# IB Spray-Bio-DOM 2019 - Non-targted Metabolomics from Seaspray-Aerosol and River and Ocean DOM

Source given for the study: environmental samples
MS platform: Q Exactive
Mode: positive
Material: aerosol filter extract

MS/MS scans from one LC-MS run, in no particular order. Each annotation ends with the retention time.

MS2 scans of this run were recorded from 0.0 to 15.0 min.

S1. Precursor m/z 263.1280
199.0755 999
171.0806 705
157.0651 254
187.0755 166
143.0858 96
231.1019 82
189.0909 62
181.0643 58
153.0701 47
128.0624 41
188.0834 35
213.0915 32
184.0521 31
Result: Ion formula C15H19O4+; adduct and structure open. Elutes at 8.8 min.
Fragment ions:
  143.0858 = C11H11+ loss of C4H8O4
  153.0701 = C12H9+ loss of C3H10O4
  157.0651 = C11H9O+ loss of C4H10O3
  171.0806 = C12H11O+ loss of C3H8O3
  181.0643 = C13H9O+ loss of C2H10O3
  187.0755 = C12H11O2+ loss of C3H8O2
  189.0909 = C12H13O2+ loss of C3H6O2
  199.0755 = C13H11O2+ loss of C2H8O2
  231.1019 = C14H15O3+ loss of CH4O

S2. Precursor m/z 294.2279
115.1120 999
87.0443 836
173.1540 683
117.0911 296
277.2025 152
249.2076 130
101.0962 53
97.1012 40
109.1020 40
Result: C14H32NO5+; most likely C14H28O5 as [M+NH4]+. No structure assigned. Elutes at 9.8 min.
Ranked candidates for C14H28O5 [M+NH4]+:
  0.09 2-[2-(2-butoxypropoxy)propoxy]propyl formate, CCCCOC(C)COC(C)COC(C)COC=O
  0.07 CCCCOCC(C)OCC(C)OCC(C)OC=O (in silico)
  0.03 CCCCOCCCOCCCOCCCOC=O (in silico)
  0.03 2-[2-(2-butan-2-yloxypropoxy)propoxy]propyl formate, CCC(C)OC(C)COC(C)COC(C)COC=O
  0.78 none of these
Fragment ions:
  87.0443 = C4H7O2+
  101.0962 = C6H13O+ loss of C8H19NO4
  115.1120 = C7H15O+ loss of C7H17NO4
  117.0911 = C6H13O2+ loss of C8H19NO3
  173.1540 = C10H21O2+ loss of C4H11NO3

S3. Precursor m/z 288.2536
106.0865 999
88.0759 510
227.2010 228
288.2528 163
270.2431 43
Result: [M+H]+ of C16H33NO3: Lauryl diethanolamide, CCCCCCCCCCCC(=O)N(CCO)CCO, or an isomer much like it. Class: Fatty Acyls. Elutes at 9.7 min.
Ranked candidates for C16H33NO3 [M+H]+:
  0.16 Lauryl diethanolamide, CCCCCCCCCCCC(=O)N(CCO)CCO
  0.84 none of these
Fragment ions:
  88.0759 = C4H10NO+
  106.0865 = C4H12NO2+ loss of C12H22O
  227.2010 = C14H27O2+ loss of C2H7NO
  270.2431 = C16H32NO2+ loss of H2O
  288.2528 = C16H34NO3+ precursor

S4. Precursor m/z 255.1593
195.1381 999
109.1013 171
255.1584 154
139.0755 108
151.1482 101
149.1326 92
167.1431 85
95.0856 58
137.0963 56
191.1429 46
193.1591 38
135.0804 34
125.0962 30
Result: Ion formula C14H23O4+; adduct and structure open. Elutes at 8.5 min.
Fragment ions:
  95.0856 = C7H11+ loss of C7H12O4
  109.1013 = C8H13+ loss of C6H10O4
  137.0963 = C9H13O+ loss of C5H10O3
  139.0755 = C8H11O2+ loss of C6H12O2
  149.1326 = C11H17+ loss of C3H6O4
  151.1482 = C11H19+ loss of C3H4O4
  167.1431 = C11H19O+ loss of C3H4O3
  191.1429 = C13H19O+ loss of CH2O2 + H2O
  195.1381 = C12H19O2+ loss of C2H4O2
  255.1584 = C14H23O4+ precursor

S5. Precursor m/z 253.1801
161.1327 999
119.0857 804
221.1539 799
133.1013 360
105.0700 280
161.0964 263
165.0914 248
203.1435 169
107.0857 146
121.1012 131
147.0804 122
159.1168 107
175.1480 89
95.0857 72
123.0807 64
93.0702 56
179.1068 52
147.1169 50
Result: Ion formula C15H25O3+; adduct and structure open. Elutes at 8.4 min.
Fragment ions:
  93.0702 = C7H9+ loss of C8H16O3
  95.0857 = C7H11+ loss of C8H14O3
  105.0700 = C8H9+ loss of C7H16O3
  107.0857 = C8H11+ loss of C7H14O3
  119.0857 = C9H11+ loss of C6H14O3
  121.1012 = C9H13+ loss of C6H12O3
  123.0807 = C8H11O+ loss of C7H14O2
  133.1013 = C10H13+ loss of C5H12O3
  147.1169 = C11H15+ loss of C4H10O3
  159.1168 = C12H15+ loss of C3H10O3
  161.1327 = C12H17+ loss of C3H8O3
  165.0914 = C10H13O2+ loss of C5H12O
  175.1480 = C13H19+ loss of C2H6O3
  179.1068 = C11H15O2+ loss of C4H10O
  203.1435 = C14H19O+ loss of CH6O2
  221.1539 = C14H21O2+ loss of CH4O

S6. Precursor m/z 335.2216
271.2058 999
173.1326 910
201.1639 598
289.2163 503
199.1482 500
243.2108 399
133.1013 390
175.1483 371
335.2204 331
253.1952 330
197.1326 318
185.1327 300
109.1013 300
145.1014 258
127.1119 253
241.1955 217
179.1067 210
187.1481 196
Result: C20H31O4+; most likely C20H30O4 as [M+H]+. No structure assigned. Elutes at 9.4 min.
Fragment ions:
  109.1013 = C8H13+
  127.1119 = C8H15O+
  133.1013 = C10H13+
  145.1014 = C11H13+ loss of C9H18O4
  173.1326 = C13H17+ loss of C7H14O4
  175.1483 = C13H19+ loss of C7H12O4
  179.1067 = C11H15O2+ loss of C9H16O2
  185.1327 = C14H17+ loss of C6H14O4
  187.1481 = C14H19+ loss of C6H12O4
  199.1482 = C15H19+ loss of C5H12O4
  201.1639 = C15H21+ loss of C5H10O4
  241.1955 = C18H25+ loss of C2H6O4
  243.2108 = C18H27+ loss of C2H4O4
  253.1952 = C19H25+ loss of CH6O4
  271.2058 = C19H27O+ loss of CH2O2 + H2O
  289.2163 = C19H29O2+ loss of CH2O2
  335.2204 = C20H31O4+ precursor

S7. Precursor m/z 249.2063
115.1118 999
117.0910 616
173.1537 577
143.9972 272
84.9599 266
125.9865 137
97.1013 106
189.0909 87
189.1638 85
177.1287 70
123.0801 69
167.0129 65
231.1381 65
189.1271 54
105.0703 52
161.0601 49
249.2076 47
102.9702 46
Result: C13H29O4+; most likely C13H28O4 as [M+H]+. No structure assigned. Class: Organooxygen compounds. Elutes at 8.0 min.
Ranked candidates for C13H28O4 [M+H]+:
  0.30 Tri(propylene glycol) butyl ether, CCCCOCC(C)OCC(C)OCC(C)O
  0.08 2-[2-(2-butoxypropoxy)propoxy]propan-1-ol, CCCCOC(C)COC(C)COC(C)CO
  0.04 1-[1-(2-butoxypropoxy)propan-2-yloxy]propan-2-ol, CCCCOC(C)COCC(C)OCC(C)O
  0.58 none of these
Fragment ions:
  97.1013 = C7H13+ loss of C6H16O4
  105.0703 = C8H9+ loss of C5H20O4
  115.1118 = C7H15O+ loss of C6H14O3
  117.0910 = C6H13O2+ loss of C7H16O2
  123.0801 = C8H11O+ loss of C5H18O3
  173.1537 = C10H21O2+ loss of C3H8O2
  249.2076 = C13H29O4+ precursor

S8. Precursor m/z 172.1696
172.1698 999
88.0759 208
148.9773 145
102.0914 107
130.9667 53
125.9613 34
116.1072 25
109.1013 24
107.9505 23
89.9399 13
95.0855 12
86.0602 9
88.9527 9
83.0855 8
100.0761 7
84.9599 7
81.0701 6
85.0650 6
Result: C10H22NO+; most likely C10H21NO as [M+H]+. No structure assigned. Elutes at 9.1 min.
Ranked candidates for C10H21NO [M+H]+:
  0.12 Decanamide, CCCCCCCCCC(N)=O
  0.07 N,N-Dimethyloctanamide, CCCCCCCC(=O)N(C)C
  0.81 none of these
Fragment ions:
  83.0855 = C6H11+ loss of C4H11NO
  86.0602 = C4H8NO+ loss of C6H14
  88.0759 = C4H10NO+ loss of C6H12
  95.0855 = C7H11+ loss of C3H11NO
  102.0914 = C5H12NO+ loss of C5H10
  109.1013 = C8H13+ loss of C2H9NO
  116.1072 = C6H14NO+ loss of C4H8
  172.1698 = C10H22NO+ precursor

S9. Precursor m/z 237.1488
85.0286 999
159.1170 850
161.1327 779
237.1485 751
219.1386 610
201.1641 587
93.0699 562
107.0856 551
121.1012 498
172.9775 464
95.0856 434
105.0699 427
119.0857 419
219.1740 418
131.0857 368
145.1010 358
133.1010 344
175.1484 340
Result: Ion formula C14H21O3+; adduct and structure open. Elutes at 7.9 min.
Fragment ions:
  85.0286 = C4H5O2+ loss of C10H16O
  93.0699 = C7H9+ loss of C7H12O3
  95.0856 = C7H11+ loss of C7H10O3
  105.0699 = C8H9+ loss of C6H12O3
  107.0856 = C8H11+ loss of C6H10O3
  119.0857 = C9H11+ loss of C5H10O3
  121.1012 = C9H13+ loss of C5H8O3
  131.0857 = C10H11+ loss of C4H10O3
  133.1010 = C10H13+ loss of C4H8O3
  145.1010 = C11H13+ loss of C3H8O3
  159.1170 = C12H15+ loss of C2H6O3
  161.1327 = C12H17+ loss of C2H4O3
  175.1484 = C13H19+ loss of CH2O3
  219.1386 = C14H19O2+ loss of H2O
  237.1485 = C14H21O3+ precursor

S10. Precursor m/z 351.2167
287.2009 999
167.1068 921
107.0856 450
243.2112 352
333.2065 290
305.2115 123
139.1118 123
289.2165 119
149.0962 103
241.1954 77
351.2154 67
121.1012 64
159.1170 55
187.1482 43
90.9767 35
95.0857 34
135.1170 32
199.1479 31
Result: Ion formula C20H31O5+; adduct and structure open. Elutes at 8.8 min.
Fragment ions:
  107.0856 = C8H11+
  121.1012 = C9H13+
  139.1118 = C9H15O+
  149.0962 = C10H13O+
  159.1170 = C12H15+ loss of C8H16O5
  167.1068 = C10H15O2+ loss of C10H16O3
  187.1482 = C14H19+ loss of C6H12O5
  241.1954 = C18H25+ loss of C2H6O5
  243.2112 = C18H27+ loss of C2H4O5
  287.2009 = C19H27O2+ loss of CH2O2 + H2O
  289.2165 = C19H29O2+ loss of CH2O3
  305.2115 = C19H29O3+ loss of CH2O2
  333.2065 = C20H29O4+ loss of H2O
  351.2154 = C20H31O5+ precursor

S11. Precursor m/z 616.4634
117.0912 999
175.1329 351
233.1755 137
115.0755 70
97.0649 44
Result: [M+NH4]+ of C30H62O11: PPG (10), CC(O)COC(C)COC(C)COC(C)COC(C)COC(C)COC(C)COC(C)COC(C)COC(C)CO, or an isomer much like it. Class: Organooxygen compounds. Elutes at 9.0 min.
Ranked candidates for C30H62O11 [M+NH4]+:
  0.47 PPG (10), CC(O)COC(C)COC(C)COC(C)COC(C)COC(C)COC(C)COC(C)COC(C)COC(C)CO
  0.10 CC(O)COC(C)COC(C)COC(C)COC(C)COCC(C)OCC(C)OCC(C)OCC(C)OCC(C)O
  0.43 none of these
Fragment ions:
  97.0649 = C6H9O+
  115.0755 = C6H11O2+
  117.0912 = C6H13O2+
  175.1329 = C9H19O3+
  233.1755 = C12H25O4+

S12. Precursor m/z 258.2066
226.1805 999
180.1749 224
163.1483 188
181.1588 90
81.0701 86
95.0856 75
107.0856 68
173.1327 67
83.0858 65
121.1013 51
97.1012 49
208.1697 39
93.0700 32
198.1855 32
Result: C14H28NO3+; most likely C14H27NO3 as [M+H]+. No structure assigned. Class: Fatty Acyls. Elutes at 9.1 min.
Ranked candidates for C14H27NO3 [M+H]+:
  0.09 COC(=O)CCCCCCCCCCCC(N)=O (in silico)
  0.03 14-amino-14-oxotetradecanoic acid, NC(=O)CCCCCCCCCCCCC(=O)O (in silico)
  0.88 none of these
Fragment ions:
  81.0701 = C6H9+ loss of C8H19NO3
  83.0858 = C6H11+ loss of C8H17NO3
  95.0856 = C7H11+ loss of C7H17NO3
  97.1012 = C7H13+ loss of C7H15NO3
  107.0856 = C8H11+ loss of C6H17NO3
  121.1013 = C9H13+ loss of C5H15NO3
  163.1483 = C12H19+ loss of C2H9NO3
  173.1327 = C13H17+ loss of CH11NO3
  180.1749 = C12H22N+ loss of C2H6O3
  181.1588 = C12H21O+ loss of C2H7NO2
  226.1805 = C13H24NO2+ loss of CH4O

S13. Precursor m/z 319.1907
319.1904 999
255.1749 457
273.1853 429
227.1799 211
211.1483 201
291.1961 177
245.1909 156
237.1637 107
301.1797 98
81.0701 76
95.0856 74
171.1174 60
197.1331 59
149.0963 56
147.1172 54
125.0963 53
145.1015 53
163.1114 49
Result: Ion formula C19H27O4+; adduct and structure open. Elutes at 8.6 min.
Fragment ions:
  81.0701 = C6H9+
  95.0856 = C7H11+
  125.0963 = C8H13O+ loss of C11H14O3
  145.1015 = C11H13+ loss of C8H14O4
  147.1172 = C11H15+ loss of C8H12O4
  149.0963 = C10H13O+ loss of C9H14O3
  163.1114 = C11H15O+ loss of C8H12O3
  171.1174 = C13H15+ loss of C6H12O4
  197.1331 = C15H17+ loss of C4H10O4
  211.1483 = C16H19+ loss of C3H8O4
  227.1799 = C17H23+ loss of C2H4O4
  237.1637 = C18H21+ loss of CH6O4
  245.1909 = C17H25O+ loss of C2H2O3
  255.1749 = C18H23O+ loss of CH2O2 + H2O
  273.1853 = C18H25O2+ loss of CH2O2
  291.1961 = C18H27O3+ loss of CO
  301.1797 = C19H25O3+ loss of H2O
  319.1904 = C19H27O4+ precursor

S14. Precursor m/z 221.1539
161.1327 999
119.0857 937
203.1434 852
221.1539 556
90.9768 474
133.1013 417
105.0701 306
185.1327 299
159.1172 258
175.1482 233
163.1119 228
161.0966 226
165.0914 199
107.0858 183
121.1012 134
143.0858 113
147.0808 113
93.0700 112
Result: Ion formula C14H21O2+; adduct and structure open. Elutes at 8.3 min.
Fragment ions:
  93.0700 = C7H9+ loss of C7H12O2
  105.0701 = C8H9+ loss of C6H12O2
  107.0858 = C8H11+ loss of C6H10O2
  119.0857 = C9H11+ loss of C5H10O2
  121.1012 = C9H13+ loss of C5H8O2
  133.1013 = C10H13+ loss of C4H8O2
  143.0858 = C11H11+ loss of C3H10O2
  147.0808 = C10H11O+ loss of C4H10O
  159.1172 = C12H15+ loss of C2H6O2
  161.0966 = C11H13O+ loss of C3H8O
  161.1327 = C12H17+ loss of C2H4O2
  163.1119 = C11H15O+ loss of C3H6O
  165.0914 = C10H13O2+ loss of C4H8
  175.1482 = C13H19+ loss of CH2O2
  185.1327 = C14H17+ loss of 2 H2O
  203.1434 = C14H19O+ loss of H2O
  221.1539 = C14H21O2+ precursor

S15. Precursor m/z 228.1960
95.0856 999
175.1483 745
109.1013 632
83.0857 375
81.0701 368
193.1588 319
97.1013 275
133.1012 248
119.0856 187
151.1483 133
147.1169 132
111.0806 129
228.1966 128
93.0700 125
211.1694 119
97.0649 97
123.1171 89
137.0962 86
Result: Ion formula C13H26NO2+; adduct and structure open. Class: Fatty Acyls. Elutes at 9.4 min.
Fragment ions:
  81.0701 = C6H9+ loss of C7H17NO2
  83.0857 = C6H11+ loss of C7H15NO2
  93.0700 = C7H9+ loss of C6H17NO2
  95.0856 = C7H11+ loss of C6H15NO2
  97.0649 = C6H9O+ loss of C7H17NO
  97.1013 = C7H13+ loss of C6H13NO2
  109.1013 = C8H13+ loss of C5H13NO2
  111.0806 = C7H11O+ loss of C6H15NO
  119.0856 = C9H11+ loss of C4H15NO2
  123.1171 = C9H15+ loss of C4H11NO2
  133.1012 = C10H13+ loss of C3H13NO2
  147.1169 = C11H15+ loss of C2H11NO2
  151.1483 = C11H19+ loss of C2H7NO2
  175.1483 = C13H19+ loss of 2 H2O + NH3
  193.1588 = C13H21O+ loss of H2O + NH3
  211.1694 = C13H23O2+ loss of NH3
  228.1966 = C13H26NO2+ precursor

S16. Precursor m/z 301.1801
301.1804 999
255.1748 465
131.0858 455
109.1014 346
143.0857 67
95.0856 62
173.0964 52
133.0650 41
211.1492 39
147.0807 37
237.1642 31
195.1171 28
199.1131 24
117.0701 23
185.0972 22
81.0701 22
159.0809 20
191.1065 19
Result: C19H25O3+; most likely C19H24O3 as [M+H]+. No structure assigned. Class: Prenol lipids. Elutes at 9.6 min.
Ranked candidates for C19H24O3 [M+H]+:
  0.49 Angustanoic acid G, CC(=O)c1ccc2c(c1)CCC1C(C)(C(=O)O)CCCC21C
  0.51 none of these
Fragment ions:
  81.0701 = C6H9+
  95.0856 = C7H11+
  109.1014 = C8H13+ loss of C11H12O3
  117.0701 = C9H9+ loss of C10H16O3
  131.0858 = C10H11+ loss of C9H14O3
  133.0650 = C9H9O+ loss of C10H16O2
  143.0857 = C11H11+ loss of C8H14O3
  147.0807 = C10H11O+ loss of C9H14O2
  159.0809 = C11H11O+ loss of C8H14O2
  173.0964 = C12H13O+ loss of C7H12O2
  185.0972 = C13H13O+ loss of C6H12O2
  191.1065 = C12H15O2+ loss of C7H10O
  195.1171 = C15H15+ loss of C4H10O3
  211.1492 = C16H19+ loss of C3H6O3
  237.1642 = C18H21+ loss of CH2O2 + H2O
  255.1748 = C18H23O+ loss of CH2O2
  301.1804 = C19H25O3+ precursor

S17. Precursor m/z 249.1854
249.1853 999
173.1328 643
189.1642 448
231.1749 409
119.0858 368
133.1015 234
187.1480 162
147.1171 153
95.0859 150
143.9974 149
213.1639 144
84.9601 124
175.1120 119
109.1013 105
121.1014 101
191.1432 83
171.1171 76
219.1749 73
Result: Ion formula C16H25O2+; adduct and structure open. Elutes at 9.5 min.
Fragment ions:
  95.0859 = C7H11+ loss of C9H14O2
  109.1013 = C8H13+ loss of C8H12O2
  119.0858 = C9H11+ loss of C7H14O2
  121.1014 = C9H13+ loss of C7H12O2
  133.1015 = C10H13+ loss of C6H12O2
  147.1171 = C11H15+ loss of C5H10O2
  171.1171 = C13H15+ loss of C3H10O2
  173.1328 = C13H17+ loss of C3H8O2
  175.1120 = C12H15O+ loss of C4H10O
  187.1480 = C14H19+ loss of C2H6O2
  189.1642 = C14H21+ loss of C2H4O2
  191.1432 = C13H19O+ loss of C3H6O
  213.1639 = C16H21+ loss of 2 H2O
  219.1749 = C15H23O+ loss of CH2O
  231.1749 = C16H23O+ loss of H2O
  249.1853 = C16H25O2+ precursor
